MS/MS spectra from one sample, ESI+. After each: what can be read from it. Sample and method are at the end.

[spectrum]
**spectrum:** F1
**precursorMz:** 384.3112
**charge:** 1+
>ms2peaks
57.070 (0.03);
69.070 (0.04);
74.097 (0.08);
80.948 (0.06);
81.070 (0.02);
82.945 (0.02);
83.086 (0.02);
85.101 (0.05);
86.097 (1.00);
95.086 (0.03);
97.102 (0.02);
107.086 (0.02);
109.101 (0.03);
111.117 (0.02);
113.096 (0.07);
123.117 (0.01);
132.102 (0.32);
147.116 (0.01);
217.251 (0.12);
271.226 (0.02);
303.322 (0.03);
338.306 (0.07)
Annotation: Level 3: related to the [M+H]+ ion of a known compound, CCCCCCCCCCCCCCC(=O)NC(CC(C)C)C(=O)O, with +CO (+27.9949 Da). 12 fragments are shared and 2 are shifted. Likely C22H41NO4, observed as [M+H]+. The scaffold is a hypothesis. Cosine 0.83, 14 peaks. It comes off at 5.1 min.
Peak assignments: m/z 338.306 C21H40NO2+; m/z 147.116 C11H15+; m/z 132.102 C6H14NO2+; m/z 123.117 C9H15+; m/z 113.096 C7H13O+; m/z 111.117 C8H15+; m/z 109.101 C8H13+; m/z 107.086 C8H11+; m/z 97.102 C7H13+; m/z 95.086 C7H11+; m/z 86.097 C5H12N+; m/z 85.101 C6H13+; m/z 83.086 C6H11+; m/z 81.070 C6H9+; m/z 69.070 C5H9+; m/z 57.070 C4H9+

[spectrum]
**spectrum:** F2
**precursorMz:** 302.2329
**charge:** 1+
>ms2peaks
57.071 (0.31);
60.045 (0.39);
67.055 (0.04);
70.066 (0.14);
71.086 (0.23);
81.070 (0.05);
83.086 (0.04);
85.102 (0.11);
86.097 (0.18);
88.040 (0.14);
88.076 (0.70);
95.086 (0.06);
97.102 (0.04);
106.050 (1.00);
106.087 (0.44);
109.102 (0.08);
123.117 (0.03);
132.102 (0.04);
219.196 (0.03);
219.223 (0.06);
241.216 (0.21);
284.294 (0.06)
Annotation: Level 3: C16H31NO4 | [M+H]+ | Ser-C13:0 or isomer | CCCCCCCCCCCCC(=O)NC(CO)C(=O)O Chain, branch and double-bond positions are not determined. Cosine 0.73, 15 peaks. It comes off at 4.8 min.
Peak assignments: m/z 123.117 C9H15+; m/z 109.102 C8H13+; m/z 106.050 C3H8NO3+; m/z 97.102 C7H13+; m/z 95.086 C7H11+; m/z 88.040 C3H6NO2+; m/z 85.102 C6H13+; m/z 83.086 C6H11+; m/z 81.070 C6H9+; m/z 71.086 C5H11+; m/z 67.055 C5H7+; m/z 60.045 C2H6NO+; m/z 57.071 C4H9+

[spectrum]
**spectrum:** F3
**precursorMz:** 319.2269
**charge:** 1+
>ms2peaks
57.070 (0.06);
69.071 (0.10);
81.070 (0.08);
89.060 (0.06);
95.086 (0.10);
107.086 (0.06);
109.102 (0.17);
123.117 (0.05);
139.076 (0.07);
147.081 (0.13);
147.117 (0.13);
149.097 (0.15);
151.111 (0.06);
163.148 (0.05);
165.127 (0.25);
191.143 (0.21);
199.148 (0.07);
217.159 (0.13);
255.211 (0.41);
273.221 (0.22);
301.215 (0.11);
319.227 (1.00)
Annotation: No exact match. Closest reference: 7-hydroxy-1,4a-dimethyl-9-oxo-7-propan-2-yl-2,3,4,4b,5,6,10,10a-octahydrophenanthrene-1-carboxylic acid, CC(C)C1(O)C=C2C(=O)CC3C(C)(C(=O)O)CCCC3(C)C2CC1 ([M+H-H2O]+ 317.2111), shifted by +2.0157 (+H2). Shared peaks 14, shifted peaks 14. Ion formula C20H31O3+. The formula is firmer than the structure. It comes off at 5.1 min.
Peak assignments: m/z 319.227 precursor; m/z 273.221 C19H29O+; m/z 255.211 C19H27+; m/z 217.159 C15H21O+; m/z 199.148 C15H19+; m/z 191.143 C13H19O+; m/z 165.127 C11H17O+; m/z 163.148 C12H19+; m/z 151.111 C10H15O+; m/z 149.097 C10H13O+; m/z 147.117 C11H15+; m/z 147.081 C10H11O+; m/z 139.076 C8H11O2+; m/z 123.117 C9H15+; m/z 109.102 C8H13+; m/z 107.086 C8H11+; m/z 95.086 C7H11+; m/z 81.070 C6H9+

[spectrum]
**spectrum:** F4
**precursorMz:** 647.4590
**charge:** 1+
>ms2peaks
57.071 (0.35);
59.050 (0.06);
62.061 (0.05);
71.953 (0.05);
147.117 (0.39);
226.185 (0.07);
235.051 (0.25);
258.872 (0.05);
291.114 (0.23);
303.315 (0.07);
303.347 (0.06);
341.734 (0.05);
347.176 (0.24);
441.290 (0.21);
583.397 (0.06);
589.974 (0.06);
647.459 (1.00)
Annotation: Likely formula C42H63O3P ([M+H]+, ion C42H64O3P+). Class: Benzene and substituted derivatives. It comes off at 6.2 min.
Possible structures for C42H63O3P [M+H]+ (probability): Irgafos 168, CC(C)(C)c1ccc(OP(Oc2ccc(C(C)(C)C)cc2C(C)(C)C)Oc2ccc(C(C)(C)C)cc2C(C)(C)C)c(C(C)(C)C)c1, p=29%; tris(3,5-ditert-butylphenyl) phosphite, CC(C)(C)c1cc(OP(Oc2cc(C(C)(C)C)cc(C(C)(C)C)c2)Oc2cc(C(C)(C)C)cc(C(C)(C)C)c2)cc(C(C)(C)C)c1, p=14%; tris(2,3-ditert-butylphenyl) phosphite, CC(C)(C)c1cccc(OP(Oc2cccc(C(C)(C)C)c2C(C)(C)C)Oc2cccc(C(C)(C)C)c2C(C)(C)C)c1C(C)(C)C, p=6%; tris(2,5-ditert-butylphenyl) phosphite, CC(C)(C)c1ccc(C(C)(C)C)c(OP(Oc2cc(C(C)(C)C)ccc2C(C)(C)C)Oc2cc(C(C)(C)C)ccc2C(C)(C)C)c1, p=5%; tris(2,6-ditert-butylphenyl) phosphite, CC(C)(C)c1cccc(C(C)(C)C)c1OP(Oc1c(C(C)(C)C)cccc1C(C)(C)C)Oc1c(C(C)(C)C)cccc1C(C)(C)C, p=4%; not listed, p=42%
Peak assignments: m/z 647.459 precursor; m/z 291.114 C16H20O3P+; m/z 235.051 C12H12O3P+; m/z 147.117 C11H15+; m/z 57.071 C4H9+

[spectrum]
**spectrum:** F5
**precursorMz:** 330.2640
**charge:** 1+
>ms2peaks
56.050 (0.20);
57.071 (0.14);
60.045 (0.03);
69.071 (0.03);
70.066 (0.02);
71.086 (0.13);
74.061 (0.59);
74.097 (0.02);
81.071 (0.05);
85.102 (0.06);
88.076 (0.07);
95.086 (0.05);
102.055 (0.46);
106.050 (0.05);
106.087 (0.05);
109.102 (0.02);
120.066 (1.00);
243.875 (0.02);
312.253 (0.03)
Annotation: Likely formula C18H35NO4 ([M+H]+, ion C18H36NO4+). It comes off at 5.1 min.
Possible structures for C18H35NO4 [M+H]+ (probability): 2-[2-hydroxyethyl(tetradecanoyl)amino]acetic acid, CCCCCCCCCCCCCC(=O)N(CCO)CC(=O)O, p=43%; Thr-C14:0, CCCCCCCCCCCCCC(=O)NC(C(=O)O)C(C)O, p=5%; not listed, p=52%
Peak assignments: m/z 120.066 C4H10NO3+; m/z 106.087 C4H12NO2+; m/z 106.050 C3H8NO3+; m/z 102.055 C4H8NO2+; m/z 95.086 C7H11+; m/z 88.076 C4H10NO+; m/z 85.102 C6H13+; m/z 81.071 C6H9+; m/z 74.061 C3H8NO+; m/z 71.086 C5H11+; m/z 57.071 C4H9+; m/z 56.050 C3H6N+

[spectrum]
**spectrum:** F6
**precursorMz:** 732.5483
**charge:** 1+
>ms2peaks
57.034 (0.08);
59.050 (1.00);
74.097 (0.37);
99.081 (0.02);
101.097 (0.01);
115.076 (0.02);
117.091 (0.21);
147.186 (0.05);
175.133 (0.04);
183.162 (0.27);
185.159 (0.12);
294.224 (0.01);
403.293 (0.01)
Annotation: The ion is C36H78NO13+. It comes off at 4.7 min.
Peak assignments: m/z 175.133 C9H19O3+; m/z 117.091 C6H13O2+; m/z 59.050 C3H7O+; m/z 57.034 C3H5O+

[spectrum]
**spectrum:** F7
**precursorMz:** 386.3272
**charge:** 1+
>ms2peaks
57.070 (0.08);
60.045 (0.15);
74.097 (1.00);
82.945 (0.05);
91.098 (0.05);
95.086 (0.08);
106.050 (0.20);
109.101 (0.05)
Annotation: The ion is C22H44NO4+. Class: Carboxylic acids and derivatives. It comes off at 4.8 min.
Peak assignments: m/z 109.101 C8H13+; m/z 106.050 C3H8NO3+; m/z 95.086 C7H11+; m/z 74.097 C4H12N+; m/z 60.045 C2H6NO+; m/z 57.070 C4H9+

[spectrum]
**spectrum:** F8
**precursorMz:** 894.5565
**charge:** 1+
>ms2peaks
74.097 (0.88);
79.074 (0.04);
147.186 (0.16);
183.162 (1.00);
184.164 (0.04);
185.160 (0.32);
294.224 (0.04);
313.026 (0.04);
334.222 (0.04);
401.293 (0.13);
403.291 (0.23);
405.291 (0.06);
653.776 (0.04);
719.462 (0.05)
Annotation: Unassigned. It comes off at 4.6 min.

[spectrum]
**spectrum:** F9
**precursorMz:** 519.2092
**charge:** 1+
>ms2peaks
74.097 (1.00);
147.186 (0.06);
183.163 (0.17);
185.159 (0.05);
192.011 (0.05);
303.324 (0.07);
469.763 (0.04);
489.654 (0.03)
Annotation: Unknown. It comes off at 5.6 min.

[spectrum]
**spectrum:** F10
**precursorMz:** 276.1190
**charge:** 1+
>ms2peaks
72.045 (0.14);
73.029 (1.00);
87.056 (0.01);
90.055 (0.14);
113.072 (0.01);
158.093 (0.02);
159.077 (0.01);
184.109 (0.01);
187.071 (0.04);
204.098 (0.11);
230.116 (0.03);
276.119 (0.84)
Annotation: The ion is C10H18N3O6+. It comes off at 7.6 min.
Peak assignments: m/z 276.119 precursor; m/z 204.098 C7H14N3O4+; m/z 90.055 C3H8NO2+; m/z 73.029 C3H5O2+; m/z 72.045 C3H6NO+

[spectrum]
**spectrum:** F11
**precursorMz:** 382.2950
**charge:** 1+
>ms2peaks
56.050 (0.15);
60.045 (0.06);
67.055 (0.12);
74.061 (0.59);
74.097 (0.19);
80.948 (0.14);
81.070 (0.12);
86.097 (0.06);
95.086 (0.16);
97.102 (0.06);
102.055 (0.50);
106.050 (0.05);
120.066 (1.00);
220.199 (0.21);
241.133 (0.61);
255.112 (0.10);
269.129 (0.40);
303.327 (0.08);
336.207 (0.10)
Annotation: The ion is C22H40NO4+. It comes off at 4.8 min.
Peak assignments: m/z 120.066 C4H10NO3+; m/z 106.050 C3H8NO3+; m/z 102.055 C4H8NO2+; m/z 97.102 C7H13+; m/z 95.086 C7H11+; m/z 86.097 C5H12N+; m/z 81.070 C6H9+; m/z 74.097 C4H12N+; m/z 74.061 C3H8NO+; m/z 67.055 C5H7+; m/z 60.045 C2H6NO+; m/z 56.050 C3H6N+

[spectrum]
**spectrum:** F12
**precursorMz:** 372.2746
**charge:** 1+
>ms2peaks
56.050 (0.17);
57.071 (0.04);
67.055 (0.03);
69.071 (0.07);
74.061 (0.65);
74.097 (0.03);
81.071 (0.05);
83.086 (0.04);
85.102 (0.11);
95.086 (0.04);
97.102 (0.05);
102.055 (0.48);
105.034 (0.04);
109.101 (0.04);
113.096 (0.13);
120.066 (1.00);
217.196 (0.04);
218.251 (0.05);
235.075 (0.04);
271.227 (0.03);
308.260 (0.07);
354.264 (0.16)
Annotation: Likely formula C20H37NO5 ([M+H]+, ion C20H38NO5+). Class: Carboxylic acids and derivatives. It comes off at 4.6 min.
Peak assignments: m/z 354.264 C20H36NO4+; m/z 308.260 C19H34NO2+; m/z 120.066 C4H10NO3+; m/z 113.096 C7H13O+; m/z 109.101 C8H13+; m/z 102.055 C4H8NO2+; m/z 97.102 C7H13+; m/z 95.086 C7H11+; m/z 85.102 C6H13+; m/z 83.086 C6H11+; m/z 81.071 C6H9+; m/z 74.061 C3H8NO+; m/z 69.071 C5H9+; m/z 57.071 C4H9+; m/z 56.050 C3H6N+

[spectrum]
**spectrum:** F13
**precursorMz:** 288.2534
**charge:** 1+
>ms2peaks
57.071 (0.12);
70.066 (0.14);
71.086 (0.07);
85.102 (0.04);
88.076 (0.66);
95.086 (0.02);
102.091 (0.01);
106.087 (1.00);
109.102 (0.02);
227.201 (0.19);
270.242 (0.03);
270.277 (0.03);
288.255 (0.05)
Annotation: Level 2: Lauryl diethanolamide | C16H33NO3 | [M+H]+ | CCCCCCCCCCCC(=O)N(CCO)CCO The spectrum does not place double bonds or branches. Class: Lipids and lipid-like molecules / Fatty Acyls. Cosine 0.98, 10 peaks. It comes off at 4.6 min.
Peak assignments: m/z 288.255 precursor; m/z 227.201 C14H27O2+; m/z 109.102 C8H13+; m/z 106.087 C4H12NO2+; m/z 95.086 C7H11+; m/z 88.076 C4H10NO+; m/z 85.102 C6H13+; m/z 71.086 C5H11+; m/z 70.066 C4H8N+; m/z 57.071 C4H9+

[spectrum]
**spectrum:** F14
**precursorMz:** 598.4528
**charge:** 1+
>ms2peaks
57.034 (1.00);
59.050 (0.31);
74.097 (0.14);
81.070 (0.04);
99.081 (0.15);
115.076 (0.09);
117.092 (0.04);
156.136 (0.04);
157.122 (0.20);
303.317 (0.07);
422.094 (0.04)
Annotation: Likely formula C30H60O10 ([M+NH4]+, ion C30H64NO10+). Class: Organooxygen compounds. It comes off at 5.0 min.
Possible structures for C30H60O10 [M+NH4]+ (probability): C=CCOCC(C)OCC(C)OCC(C)OCC(C)OCC(C)OCC(C)OCC(C)OCC(C)OCC(C)O (in silico), p=18%; C=CCOC(C)COC(C)COC(C)COC(C)COC(C)COC(C)COC(C)COC(C)COC(C)CO (in silico), p=5%; not listed, p=77%
Peak assignments: m/z 157.122 C9H17O2+; m/z 117.092 C6H13O2+; m/z 115.076 C6H11O2+; m/z 99.081 C6H11O+; m/z 81.070 C6H9+; m/z 59.050 C3H7O+; m/z 57.034 C3H5O+

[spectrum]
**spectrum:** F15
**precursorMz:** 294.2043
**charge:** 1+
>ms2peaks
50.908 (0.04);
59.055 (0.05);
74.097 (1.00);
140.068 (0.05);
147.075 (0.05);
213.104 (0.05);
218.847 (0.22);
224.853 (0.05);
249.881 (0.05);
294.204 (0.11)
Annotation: Likely formula C15H29NO3 ([M+Na]+, ion C15H29NNaO3+). Class: Carboxylic acids and derivatives. This ion alone may not settle the call. It comes off at 4.8 min.
Peak assignments: m/z 294.204 precursor; m/z 140.068 C5H11NNaO2+; m/z 74.097 C4H12N+

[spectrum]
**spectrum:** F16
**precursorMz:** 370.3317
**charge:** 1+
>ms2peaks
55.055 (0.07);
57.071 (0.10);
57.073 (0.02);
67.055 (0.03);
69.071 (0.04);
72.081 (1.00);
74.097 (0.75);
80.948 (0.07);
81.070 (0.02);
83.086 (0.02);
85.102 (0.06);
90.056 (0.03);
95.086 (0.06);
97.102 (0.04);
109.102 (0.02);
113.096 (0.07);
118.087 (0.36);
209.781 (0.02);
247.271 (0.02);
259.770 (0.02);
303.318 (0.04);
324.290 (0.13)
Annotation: Likely formula C22H43NO3 ([M+H]+, ion C22H44NO3+). Class: Carboxylic acids and derivatives. It comes off at 5.0 min.
Peak assignments: m/z 324.290 C20H38NO2+; m/z 118.087 C5H12NO2+; m/z 113.096 C7H13O+; m/z 95.086 C7H11+; m/z 85.102 C6H13+; m/z 74.097 C4H12N+; m/z 72.081 C4H10N+; m/z 57.071 C4H9+; m/z 55.055 C4H7+

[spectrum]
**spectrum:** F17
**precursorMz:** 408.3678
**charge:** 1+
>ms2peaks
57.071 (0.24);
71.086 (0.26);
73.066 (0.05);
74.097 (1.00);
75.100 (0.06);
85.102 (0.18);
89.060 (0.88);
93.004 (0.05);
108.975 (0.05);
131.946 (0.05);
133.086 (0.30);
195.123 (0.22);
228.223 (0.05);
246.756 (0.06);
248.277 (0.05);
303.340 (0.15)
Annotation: The ion is C22H50NO5+. Class: Organooxygen compounds. It comes off at 5.6 min.
Peak assignments: m/z 195.123 C8H19O5+; m/z 85.102 C6H13+; m/z 73.066 C4H9O+; m/z 71.086 C5H11+; m/z 57.071 C4H9+

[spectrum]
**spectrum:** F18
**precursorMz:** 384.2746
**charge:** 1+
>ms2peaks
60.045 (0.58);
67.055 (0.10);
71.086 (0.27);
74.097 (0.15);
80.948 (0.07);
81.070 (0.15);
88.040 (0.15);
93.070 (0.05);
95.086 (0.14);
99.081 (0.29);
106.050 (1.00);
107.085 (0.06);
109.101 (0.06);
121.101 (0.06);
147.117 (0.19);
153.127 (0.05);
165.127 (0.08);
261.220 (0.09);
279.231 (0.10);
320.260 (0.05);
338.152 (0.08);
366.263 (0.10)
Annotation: Likely formula C21H37NO5 ([M+H]+, ion C21H38NO5+). Class: Carboxylic acids and derivatives. It comes off at 4.7 min.
Peak assignments: m/z 320.260 C20H34NO2+; m/z 165.127 C11H17O+; m/z 153.127 C10H17O+; m/z 147.117 C11H15+; m/z 121.101 C9H13+; m/z 109.101 C8H13+; m/z 107.085 C8H11+; m/z 106.050 C3H8NO3+; m/z 99.081 C6H11O+; m/z 95.086 C7H11+; m/z 93.070 C7H9+; m/z 88.040 C3H6NO2+; m/z 81.070 C6H9+; m/z 74.097 C4H12N+; m/z 71.086 C5H11+; m/z 67.055 C5H7+; m/z 60.045 C2H6NO+

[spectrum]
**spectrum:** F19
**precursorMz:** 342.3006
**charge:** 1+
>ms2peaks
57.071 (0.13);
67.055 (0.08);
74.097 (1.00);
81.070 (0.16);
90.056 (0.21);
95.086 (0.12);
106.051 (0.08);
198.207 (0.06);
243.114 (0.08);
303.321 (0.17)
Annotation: The ion is C20H40NO3+. It comes off at 4.9 min.
Peak assignments: m/z 95.086 C7H11+; m/z 90.056 C3H8NO2+; m/z 81.070 C6H9+; m/z 74.097 C4H12N+; m/z 67.055 C5H7+; m/z 57.071 C4H9+

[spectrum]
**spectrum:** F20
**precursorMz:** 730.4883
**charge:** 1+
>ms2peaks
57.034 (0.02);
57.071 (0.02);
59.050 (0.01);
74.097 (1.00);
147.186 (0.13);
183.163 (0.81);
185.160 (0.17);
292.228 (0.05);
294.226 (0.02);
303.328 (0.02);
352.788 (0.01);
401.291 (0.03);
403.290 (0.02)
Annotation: Unassigned. It comes off at 5.0 min.

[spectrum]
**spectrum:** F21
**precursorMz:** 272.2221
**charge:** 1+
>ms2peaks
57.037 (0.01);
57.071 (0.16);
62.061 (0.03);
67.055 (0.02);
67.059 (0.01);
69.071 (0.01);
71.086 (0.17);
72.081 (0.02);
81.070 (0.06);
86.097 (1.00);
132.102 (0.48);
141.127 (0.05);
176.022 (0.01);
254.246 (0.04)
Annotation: Likely formula C15H29NO3 ([M+H]+, ion C15H30NO3+). Class: Carboxylic acids and derivatives. It comes off at 4.7 min.
Possible structures for C15H29NO3 [M+H]+ (probability): Leu-C9:0, CCCCCCCCC(=O)NC(CC(C)C)C(=O)O (in silico), p=12%; 4-methyl-2-(7-methyloctanoylamino)pentanoic acid, CC(C)CCCCCC(=O)NC(CC(C)C)C(=O)O, p=4%; not listed, p=84%
Peak assignments: m/z 141.127 C9H17O+; m/z 132.102 C6H14NO2+; m/z 86.097 C5H12N+; m/z 81.070 C6H9+; m/z 71.086 C5H11+; m/z 57.071 C4H9+

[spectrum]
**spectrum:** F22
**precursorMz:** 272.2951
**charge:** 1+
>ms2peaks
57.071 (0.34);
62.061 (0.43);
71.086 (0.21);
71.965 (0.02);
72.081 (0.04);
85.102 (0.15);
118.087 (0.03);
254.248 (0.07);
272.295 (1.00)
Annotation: Likely formula C17H37NO ([M+H]+, ion C17H38NO+). It comes off at 4.9 min.
Possible structures for C17H37NO [M+H]+ (probability): CCCCCCCCCCCCCC(C)NCCO (in silico), p=12%; 2-pentadecoxyethanamine, CCCCCCCCCCCCCCCOCCN, p=10%; not listed, p=78%
Peak assignments: m/z 272.295 precursor; m/z 85.102 C6H13+; m/z 72.081 C4H10N+; m/z 71.086 C5H11+; m/z 62.061 C2H8NO+; m/z 57.071 C4H9+

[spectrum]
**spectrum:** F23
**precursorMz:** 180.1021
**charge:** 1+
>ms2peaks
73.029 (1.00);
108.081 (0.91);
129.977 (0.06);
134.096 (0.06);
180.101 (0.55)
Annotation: The ion is C10H14NO2+. It comes off at 6.4 min.
Possible structures for C10H13NO2 [M+H]+ (probability): 3-hydroxy-N-(4-methylphenyl)propanamide, Cc1ccc(NC(=O)CCO)cc1, p=10%; 5-(3-hydroxypropionyl)-2,3-dihydro-1H-pyrrolizine, O=C(CCO)c1ccc2n1CCC2, p=3%; not listed, p=87%
Peak assignments: m/z 180.101 precursor; m/z 134.096 C9H12N+; m/z 108.081 C7H10N+; m/z 73.029 C3H5O2+

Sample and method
Organism or sample type: Bacillus subtilis
Sample: treatment: untreated control
Data set: ChemProp2-Xenobiotic Metabolism
